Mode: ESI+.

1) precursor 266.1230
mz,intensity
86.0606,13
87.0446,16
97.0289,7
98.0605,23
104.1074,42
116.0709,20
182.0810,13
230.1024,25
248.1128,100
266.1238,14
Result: Ion C10H20NO7+, likely [M+H]+ of C10H19NO7; structure open. Likely class: Carboxylic acids and derivatives. It comes off at 17 s.
Annotated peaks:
- m/z 86.0606 C4H8NO+ (loss of C6H12O6)
- m/z 87.0446 C4H7O2+ (loss of C6H13NO5)
- m/z 97.0289 C5H5O2+ (loss of C5H15NO5)
- m/z 98.0605 C5H8NO+ (loss of C5H12O6)
- m/z 104.1074 C5H14NO+ (loss of C5H6O6)
- m/z 116.0709 C5H10NO2+ (loss of C5H10O5)
- m/z 182.0810 C9H12NO3+ (loss of CH8O4)
- m/z 230.1024 C10H16NO5+ (loss of 2 H2O)
- m/z 248.1128 C10H18NO6+ (loss of H2O)
- m/z 266.1238 C10H20NO7+ precursor
Ranked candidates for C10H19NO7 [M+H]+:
- 1-[(3-carboxypropyl)amino]-1-deoxy-fructofuranose, O=C(O)CCCNCC1(O)OC(CO)C(O)C1O: 0.30
- O=C(O)CCCNCC1(O)OCC(O)C(O)C1O: 0.09
- O=C(O)CCCNC1C(O)OC(CO)C(O)C1O: 0.06
- O=C(O)CCCNCC(=O)C(O)C(O)C(O)CO: 0.04
- O=C(O)CCCNCC1OC(O)(CO)C(O)C1O: 0.03
- other: 0.48

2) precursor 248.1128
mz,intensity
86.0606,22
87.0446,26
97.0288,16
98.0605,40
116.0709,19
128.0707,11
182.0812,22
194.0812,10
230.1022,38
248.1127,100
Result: Composition C10H18NO6+; not identified further. Likely class: Carboxylic acids and derivatives. May be an in-source fragment of scan 1. It comes off at 20 s.
Annotated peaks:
- m/z 86.0606 C4H8NO+ (loss of C6H10O5)
- m/z 87.0446 C4H7O2+ (loss of C6H11NO4)
- m/z 97.0288 C5H5O2+ (loss of C5H13NO4)
- m/z 98.0605 C5H8NO+ (loss of C5H10O5)
- m/z 116.0709 C5H10NO2+ (loss of C5H8O4)
- m/z 128.0707 C6H10NO2+ (loss of C4H8O4)
- m/z 182.0812 C9H12NO3+ (loss of CH6O3)
- m/z 194.0812 C10H12NO3+ (loss of 3 H2O)
- m/z 230.1022 C10H16NO5+ (loss of H2O)
- m/z 248.1127 C10H18NO6+ precursor

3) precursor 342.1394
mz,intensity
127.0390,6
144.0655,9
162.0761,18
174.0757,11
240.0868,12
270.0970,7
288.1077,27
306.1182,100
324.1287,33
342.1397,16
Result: Ion C12H24NO10+, likely [M+H]+ of C12H23NO10; structure open. It comes off at 21 s.
Annotated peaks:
- m/z 127.0390 C6H7O3+
- m/z 144.0655 C6H10NO3+ (loss of C6H14O7)
- m/z 162.0761 C6H12NO4+ (loss of C6H12O6)
- m/z 174.0757 C7H12NO4+ (loss of C5H12O6)
- m/z 240.0868 C11H14NO5+ (loss of CH10O5)
- m/z 270.0970 C12H16NO6+ (loss of H8O4)
- m/z 288.1077 C12H18NO7+ (loss of 3 H2O)
- m/z 306.1182 C12H20NO8+ (loss of 2 H2O)
- m/z 324.1287 C12H22NO9+ (loss of H2O)
- m/z 342.1397 C12H24NO10+ precursor

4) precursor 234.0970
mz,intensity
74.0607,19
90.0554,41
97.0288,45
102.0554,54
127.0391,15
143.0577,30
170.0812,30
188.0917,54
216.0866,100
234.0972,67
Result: Composition C9H16NO6+; not identified further. It comes off at 23 s.
Annotated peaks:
- m/z 74.0607 C3H8NO+ (loss of C6H8O5)
- m/z 90.0554 C3H8NO2+ (loss of C6H8O4)
- m/z 97.0288 C5H5O2+ (loss of C4H11NO4)
- m/z 102.0554 C4H8NO2+ (loss of C5H8O4)
- m/z 127.0391 C6H7O3+ (loss of C3H9NO3)
- m/z 170.0812 C8H12NO3+ (loss of CH2O2 + H2O)
- m/z 188.0917 C8H14NO4+ (loss of CH2O2)
- m/z 216.0866 C9H14NO5+ (loss of H2O)
- m/z 234.0972 C9H16NO6+ precursor

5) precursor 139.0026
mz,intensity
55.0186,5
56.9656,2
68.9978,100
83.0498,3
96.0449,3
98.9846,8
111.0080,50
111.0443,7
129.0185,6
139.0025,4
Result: Composition C6H3O4+; not identified further. It comes off at 24 s.
Annotated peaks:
- m/z 55.0186 C3H3O+ (loss of C3O3)
- m/z 68.9978 C3HO2+ (loss of C3H2O2)
- m/z 111.0080 C5H3O3+ (loss of CO)
- m/z 139.0025 C6H3O4+ precursor
Ranked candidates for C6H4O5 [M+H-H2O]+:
- 4-hydroxy-6-oxopyran-3-carboxylic acid, O=C(O)c1coc(=O)cc1O: 0.14
- 2-hydroxy-6-oxopyran-4-carboxylic acid, O=C(O)c1cc(O)oc(=O)c1: 0.09
- 4-hydroxy-6-oxopyran-2-carboxylic acid, O=C(O)c1cc(O)cc(=O)o1: 0.08
- other: 0.69

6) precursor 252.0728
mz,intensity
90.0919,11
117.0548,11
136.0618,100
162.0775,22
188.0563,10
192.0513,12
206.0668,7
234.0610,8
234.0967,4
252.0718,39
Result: Ion C9H10N5O4+, likely [M+H]+ of C9H9N5O4; structure open. It comes off at 26 s.
Annotated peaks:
- m/z 136.0618 C5H6N5+ (loss of C4H4O4)
- m/z 162.0775 C7H8N5+ (loss of C2H2O4)
- m/z 188.0563 C8H6N5O+ (loss of CH2O2 + H2O)
- m/z 192.0513 C7H6N5O2+ (loss of C2H4O2)
- m/z 206.0668 C8H8N5O2+ (loss of CH2O2)
- m/z 252.0718 C9H10N5O4+ precursor
Ranked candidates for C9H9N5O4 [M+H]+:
- 2-(6-aminopurin-9-yl)butanedioic acid, Nc1ncnc2c1ncn2C(CC(=O)O)C(=O)O: 0.43
- 2-(9H-purin-6-ylamino)butanedioic acid, O=C(O)CC(Nc1ncnc2[nH]cnc12)C(=O)O: 0.33
- other: 0.24

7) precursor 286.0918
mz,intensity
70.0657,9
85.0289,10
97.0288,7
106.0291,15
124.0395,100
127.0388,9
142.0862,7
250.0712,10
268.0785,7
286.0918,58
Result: Composition C12H16NO7+; not identified further. It comes off at 27 s.
Annotated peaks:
- m/z 70.0657 C4H8N+
- m/z 85.0289 C4H5O2+
- m/z 97.0288 C5H5O2+ (loss of C7H11NO5)
- m/z 106.0291 C6H4NO+ (loss of C6H12O6)
- m/z 124.0395 C6H6NO2+ (loss of C6H10O5)
- m/z 127.0388 C6H7O3+ (loss of C6H9NO4)
- m/z 142.0862 C7H12NO2+ (loss of C5H4O5)
- m/z 250.0712 C12H12NO5+ (loss of 2 H2O)
- m/z 286.0918 C12H16NO7+ precursor
Ranked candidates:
- Buchananine, O=C(OCC1OC(O)C(O)C(O)C1O)c1cccnc1 as [M+H]+: 0.25
- O=CC(O)C(O)C(O)C(O)COC(=O)c1ccncc1 as [M+H]+: 0.06
- O=CC(O)C(O)C(O)C(O)COC(=O)c1cccnc1 as [M+H]+: 0.05
- N-Glucosylnicotinate, O=C(O)c1ccc[n+](C2OC(CO)C(O)C(O)C2O)c1 as [M]+: 0.03
- other: 0.61

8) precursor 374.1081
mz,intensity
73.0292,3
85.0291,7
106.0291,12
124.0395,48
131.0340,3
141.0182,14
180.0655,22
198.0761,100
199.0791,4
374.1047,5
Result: Composition C15H20NO10+; not identified further. Likely class: Organooxygen compounds. It comes off at 27 s.
Annotated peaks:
- m/z 85.0291 C4H5O2+
- m/z 106.0291 C6H4NO+
- m/z 124.0395 C6H6NO2+
- m/z 141.0182 C6H5O4+
- m/z 180.0655 C9H10NO3+ (loss of C6H10O7)
- m/z 198.0761 C9H12NO4+ (loss of C6H8O6)
- m/z 374.1047 C15H20NO10+ precursor

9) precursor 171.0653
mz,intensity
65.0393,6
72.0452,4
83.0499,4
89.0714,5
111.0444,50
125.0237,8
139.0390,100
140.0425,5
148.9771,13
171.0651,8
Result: Ion C8H11O4+, likely [M+H]+ of C8H10O4; structure open. It comes off at 32 s.
Annotated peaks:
- m/z 65.0393 C5H5+ (loss of C3H6O4)
- m/z 111.0444 C6H7O2+ (loss of C2H4O2)
- m/z 125.0237 C6H5O3+ (loss of C2H6O)
- m/z 139.0390 C7H7O3+ (loss of CH4O)
- m/z 171.0651 C8H11O4+ precursor

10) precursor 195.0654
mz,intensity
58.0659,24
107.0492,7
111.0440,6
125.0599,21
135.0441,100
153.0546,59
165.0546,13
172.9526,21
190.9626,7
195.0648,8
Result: Ion C10H11O4+, likely [M+H]+ of C10H10O4; structure open. It comes off at 47 s.
Annotated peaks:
- m/z 107.0492 C7H7O+ (loss of C3H4O3)
- m/z 111.0440 C6H7O2+ (loss of C4H4O2)
- m/z 125.0599 C7H9O2+ (loss of C3H2O2)
- m/z 135.0441 C8H7O2+ (loss of C2H4O2)
- m/z 153.0546 C8H9O3+ (loss of C2H2O)
- m/z 165.0546 C9H9O3+ (loss of CH2O)
- m/z 195.0648 C10H11O4+ precursor

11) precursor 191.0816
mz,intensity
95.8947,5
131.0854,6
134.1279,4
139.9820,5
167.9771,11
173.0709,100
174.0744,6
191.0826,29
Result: Ion C10H11N2O2+, likely [M+H]+ of C10H10N2O2; structure open. It comes off at 133 s.
Annotated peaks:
- m/z 173.0709 C10H9N2O+ (loss of H2O)
- m/z 191.0826 C10H11N2O2+ precursor
Ranked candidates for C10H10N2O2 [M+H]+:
- Procodazole, O=C(O)CCc1nc2ccccc2[nH]1: 0.24
- 2-[(1S)-1-hydroxyethyl]-1H-quinazolin-4-one, CC(O)c1nc(O)c2ccccc2n1: 0.03
- other: 0.73

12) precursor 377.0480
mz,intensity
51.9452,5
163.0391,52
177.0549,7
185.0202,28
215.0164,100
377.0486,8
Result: Ion C15H14NaO10+, likely [M+Na]+ of C15H14O10; structure open. It comes off at 141 s.
Annotated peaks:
- m/z 163.0391 C9H7O3+
- m/z 177.0549 C10H9O3+ (loss of C5H5NaO7)
- m/z 185.0202 C9H6NaO3+ (loss of C6H8O7)
- m/z 215.0164 C6H8NaO7+ (loss of C9H6O3)
- m/z 377.0486 C15H14NaO10+ precursor
Ranked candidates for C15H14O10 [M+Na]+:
- 2-caffeoylisocitric acid, O=C(O)CC(C(=O)O)C(OC(=O)C=Cc1ccc(O)c(O)c1)C(=O)O: 0.13
- O=C(C=Cc1ccc(O)c(O)c1)OC1C(O)C(=O)OC1C(O)C(=O)O: 0.07
- other: 0.80

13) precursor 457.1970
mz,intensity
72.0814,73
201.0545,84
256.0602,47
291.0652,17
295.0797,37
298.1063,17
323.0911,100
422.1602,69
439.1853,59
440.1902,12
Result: Ion C24H29N2O7+, likely [M+H]+ of C24H28N2O7; structure open. It comes off at 150 s.
Annotated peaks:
- m/z 72.0814 C4H10N+
- m/z 201.0545 C12H9O3+
- m/z 256.0602 C14H10NO4+
- m/z 323.0911 C19H15O5+ (loss of C5H14N2O2)
- m/z 422.1602 C24H24NO6+ (loss of H2O + NH3)
Ranked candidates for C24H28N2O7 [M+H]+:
- COc1cc(C2c3cc(O)c(OC)cc3C=C(C(=O)O)C2C(=O)NCCCCN)ccc1O (in silico): 0.15
- other: 0.85

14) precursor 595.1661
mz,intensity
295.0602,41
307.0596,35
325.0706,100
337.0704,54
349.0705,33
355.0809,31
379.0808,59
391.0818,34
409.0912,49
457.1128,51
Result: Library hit: Vicenin 2; C27H30O15; [M+H]+; O=c1cc(-c2ccc(O)cc2)oc2c(C3OC(CO)C(O)C(O)C3O)c(O)c(C3OC(CO)C(O)C(O)C3O)c(O)c12. Could also be 5,7-dihydroxy-3-(4-hydroxyphenyl)-6,8-bis[3,4,5-trihydroxy-6-(hydroxymethyl)oxan-2-yl]chromen-4-one (O=c1c(-c2ccc(O)cc2)coc2c(C3OC(CO)C(O)C(O)C3O)c(O)c(C3OC(CO)C(O)C(O)C3O)c(O)c12). Compound class: Phenylpropanoids and polyketides / Flavonoids. It comes off at 153 s.
Annotated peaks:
- m/z 295.0602 C17H11O5+
- m/z 307.0596 C18H11O5+
- m/z 325.0706 C18H13O6+
- m/z 337.0704 C19H13O6+
- m/z 355.0809 C19H15O7+
- m/z 457.1128 C23H21O10+ (loss of C4H10O5)

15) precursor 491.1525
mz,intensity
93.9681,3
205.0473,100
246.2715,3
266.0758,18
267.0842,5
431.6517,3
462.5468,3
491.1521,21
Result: Ion C22H28NaO11+, likely [M+Na]+ of C22H28O11; structure open. It comes off at 153 s.
Annotated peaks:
- m/z 205.0473 C9H10NaO4+
- m/z 266.0758 C11H15NaO6+•
- m/z 267.0842 C11H16NaO6+
- m/z 491.1521 C22H28NaO11+ precursor
Ranked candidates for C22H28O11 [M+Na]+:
- COc1cc(C(=O)C(CO)Oc2c(OC)cc(C(O)C(O)CO)cc2OC)cc(OC)c1O (in silico): 0.19
- other: 0.81

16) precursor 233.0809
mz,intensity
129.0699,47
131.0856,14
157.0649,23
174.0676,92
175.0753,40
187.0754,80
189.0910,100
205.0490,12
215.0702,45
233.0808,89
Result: Ion C13H13O4+, likely [M+H]+ of C13H12O4; structure open. It comes off at 154 s.
Annotated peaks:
- m/z 129.0699 C10H9+ (loss of C3H4O4)
- m/z 131.0856 C10H11+ (loss of C3H2O4)
- m/z 157.0649 C11H9O+ (loss of C2H4O3)
- m/z 174.0676 C11H10O2+•
- m/z 175.0753 C11H11O2+ (loss of C2H2O2)
- m/z 187.0754 C12H11O2+ (loss of CH2O2)
- m/z 189.0910 C12H13O2+ (loss of CO2)
- m/z 205.0490 C11H9O4+ (loss of C2H4)
- m/z 215.0702 C13H11O3+ (loss of H2O)
- m/z 233.0808 C13H13O4+ precursor

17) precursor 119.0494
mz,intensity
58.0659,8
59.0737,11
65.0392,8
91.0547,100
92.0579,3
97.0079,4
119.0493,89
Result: Composition C8H7O+; not identified further. It comes off at 155 s.
Annotated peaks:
- m/z 65.0392 C5H5+ (loss of C3H2O)
- m/z 91.0547 C7H7+ (loss of CO)
- m/z 119.0493 C8H7O+ precursor
Ranked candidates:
- Phenylacetic acid, O=C(O)Cc1ccccc1 as [M+H-H2O]+: 0.18
- Benzofuran, c1ccc2occc2c1 as [M+H]+: 0.07
- 2-[(E)-but-1-en-3-ynyl]furan, C#CC=Cc1ccco1 as [M+H]+: 0.04
- other: 0.71

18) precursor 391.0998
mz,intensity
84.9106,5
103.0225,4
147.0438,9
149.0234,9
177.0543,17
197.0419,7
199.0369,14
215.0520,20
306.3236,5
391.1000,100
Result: Unassigned. It comes off at 158 s.

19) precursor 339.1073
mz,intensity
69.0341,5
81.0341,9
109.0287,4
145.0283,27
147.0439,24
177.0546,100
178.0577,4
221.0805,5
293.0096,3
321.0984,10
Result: Composition C16H19O8+; not identified further. It comes off at 159 s.
Annotated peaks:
- m/z 69.0341 C4H5O+
- m/z 81.0341 C5H5O+
- m/z 145.0283 C9H5O2+ (loss of C7H14O6)
- m/z 147.0439 C9H7O2+ (loss of C7H12O6)
- m/z 177.0546 C10H9O3+ (loss of C6H10O5)
- m/z 221.0805 C12H13O4+ (loss of C4H6O4)

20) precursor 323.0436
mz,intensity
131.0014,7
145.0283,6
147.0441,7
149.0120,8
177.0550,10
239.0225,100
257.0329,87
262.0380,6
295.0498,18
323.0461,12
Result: Unassigned. It comes off at 160 s.

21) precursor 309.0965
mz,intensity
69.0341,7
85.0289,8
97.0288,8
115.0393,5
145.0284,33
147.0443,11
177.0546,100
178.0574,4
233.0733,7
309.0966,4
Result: Composition C15H17O7+; not identified further. It comes off at 162 s.
Annotated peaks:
- m/z 69.0341 C4H5O+
- m/z 85.0289 C4H5O2+
- m/z 97.0288 C5H5O2+
- m/z 115.0393 C5H7O3+ (loss of C10H10O4)
- m/z 145.0284 C9H5O2+ (loss of C6H12O5)
- m/z 147.0443 C9H7O2+ (loss of C6H10O5)
- m/z 177.0546 C10H9O3+ (loss of C5H8O4)
- m/z 309.0966 C15H17O7+ precursor

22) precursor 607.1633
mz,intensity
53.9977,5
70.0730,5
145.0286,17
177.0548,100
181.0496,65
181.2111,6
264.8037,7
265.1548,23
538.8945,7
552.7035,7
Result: Unassigned. It comes off at 166 s.

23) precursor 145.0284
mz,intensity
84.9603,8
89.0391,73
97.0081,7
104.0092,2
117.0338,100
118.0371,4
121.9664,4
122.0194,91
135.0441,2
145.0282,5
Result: Composition C9H5O2+; not identified further. Possibly formed in the source. It comes off at 171 s.
Annotated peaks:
- m/z 89.0391 C7H5+ (loss of C2O2)
- m/z 117.0338 C8H5O+ (loss of CO)
- m/z 145.0282 C9H5O2+ precursor

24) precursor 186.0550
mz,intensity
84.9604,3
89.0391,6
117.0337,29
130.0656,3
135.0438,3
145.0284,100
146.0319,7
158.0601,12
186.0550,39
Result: Composition C11H8NO2+; not identified further. It comes off at 172 s.
Annotated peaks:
- m/z 89.0391 C7H5+ (loss of C4H3NO2)
- m/z 117.0337 C8H5O+ (loss of C3H3NO)
- m/z 145.0284 C9H5O2+ (loss of C2H3N)
- m/z 158.0601 C10H8NO+ (loss of CO)
- m/z 186.0550 C11H8NO2+ precursor

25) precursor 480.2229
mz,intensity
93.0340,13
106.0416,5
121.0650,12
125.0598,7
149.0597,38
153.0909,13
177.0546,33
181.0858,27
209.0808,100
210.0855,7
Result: Ion C24H34NO9+, likely [M+NH4]+ of C24H30O9; structure open. It comes off at 173 s.
Annotated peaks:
- m/z 93.0340 C6H5O+
- m/z 121.0650 C8H9O+
- m/z 125.0598 C7H9O2+
- m/z 149.0597 C9H9O2+
- m/z 153.0909 C9H13O2+
- m/z 177.0546 C10H9O3+
- m/z 181.0858 C10H13O3+
- m/z 209.0808 C11H13O4+

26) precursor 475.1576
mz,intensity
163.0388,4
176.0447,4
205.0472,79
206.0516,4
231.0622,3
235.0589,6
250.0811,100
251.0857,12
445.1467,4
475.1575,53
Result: Ion C22H28NaO10+, likely [M+Na]+ of C22H28O10; structure open. It comes off at 173 s.
Annotated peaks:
- m/z 163.0388 C9H7O3+
- m/z 205.0472 C9H10NaO4+
- m/z 235.0589 C10H12NaO5+
- m/z 250.0811 C11H15NaO5+•
- m/z 475.1575 C22H28NaO10+ precursor

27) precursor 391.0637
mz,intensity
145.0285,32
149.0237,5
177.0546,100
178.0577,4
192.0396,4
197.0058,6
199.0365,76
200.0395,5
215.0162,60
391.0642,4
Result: Ion C16H16NaO10+, likely [M+Na]+ of C16H16O10; structure open. It comes off at 174 s.
Annotated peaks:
- m/z 145.0285 C9H5O2+
- m/z 149.0237 C8H5O3+
- m/z 177.0546 C10H9O3+
- m/z 197.0058 C6H6NaO6+ (loss of C10H10O4)
- m/z 199.0365 C10H8NaO3+ (loss of C6H8O7)
- m/z 215.0162 C6H8NaO7+ (loss of C10H8O3)
- m/z 391.0642 C16H16NaO10+ precursor
Ranked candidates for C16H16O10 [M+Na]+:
- COc1cc(C=CC(=O)OC(=O)CC(O)(CC(=O)O)C(=O)O)ccc1O: 0.21
- COc1cc(C=CC(=O)OC(C(=O)O)C(CC(=O)O)C(=O)O)ccc1O (in silico): 0.09
- other: 0.70

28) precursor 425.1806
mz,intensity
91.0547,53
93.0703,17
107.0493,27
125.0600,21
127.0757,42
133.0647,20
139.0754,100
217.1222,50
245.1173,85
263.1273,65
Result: Ion C21H29O9+, likely [M+H]+ of C21H28O9; structure open. It comes off at 176 s.
Annotated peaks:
- m/z 91.0547 C7H7+
- m/z 93.0703 C7H9+
- m/z 107.0493 C7H7O+
- m/z 125.0600 C7H9O2+
- m/z 127.0757 C7H11O2+
- m/z 133.0647 C9H9O+
- m/z 139.0754 C8H11O2+
- m/z 217.1222 C14H17O2+
- m/z 245.1173 C15H17O3+ (loss of C6H12O6)
- m/z 263.1273 C15H19O4+ (loss of C6H10O5)

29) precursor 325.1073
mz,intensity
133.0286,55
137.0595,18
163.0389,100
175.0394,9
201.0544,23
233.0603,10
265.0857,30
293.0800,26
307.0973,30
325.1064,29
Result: Composition C19H17O5+; not identified further. It comes off at 180 s.
Annotated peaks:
- m/z 133.0286 C8H5O2+ (loss of C11H12O3)
- m/z 137.0595 C8H9O2+ (loss of C11H8O3)
- m/z 163.0389 C9H7O3+ (loss of C10H10O2)
- m/z 175.0394 C10H7O3+ (loss of C9H10O2)
- m/z 201.0544 C12H9O3+ (loss of C7H8O2)
- m/z 233.0603 C16H9O2+ (loss of C3H8O3)
- m/z 265.0857 C17H13O3+ (loss of C2H4O2)
- m/z 307.0973 C19H15O4+ (loss of H2O)
- m/z 325.1064 C19H17O5+ precursor

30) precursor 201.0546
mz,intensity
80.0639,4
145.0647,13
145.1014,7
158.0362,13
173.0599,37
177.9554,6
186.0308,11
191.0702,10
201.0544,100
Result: Composition C12H9O3+; not identified further. It comes off at 181 s.
Annotated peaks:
- m/z 145.0647 C10H9O+ (loss of C2O2)
- m/z 158.0362 C10H6O2+•
- m/z 173.0599 C11H9O2+ (loss of CO)
- m/z 186.0308 C11H6O3+•
- m/z 201.0544 C12H9O3+ precursor

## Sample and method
Acquired on: Q Exactive
Run type: blank
Method: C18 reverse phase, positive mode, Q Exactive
Title: ONR Primary - Stool and Plasma
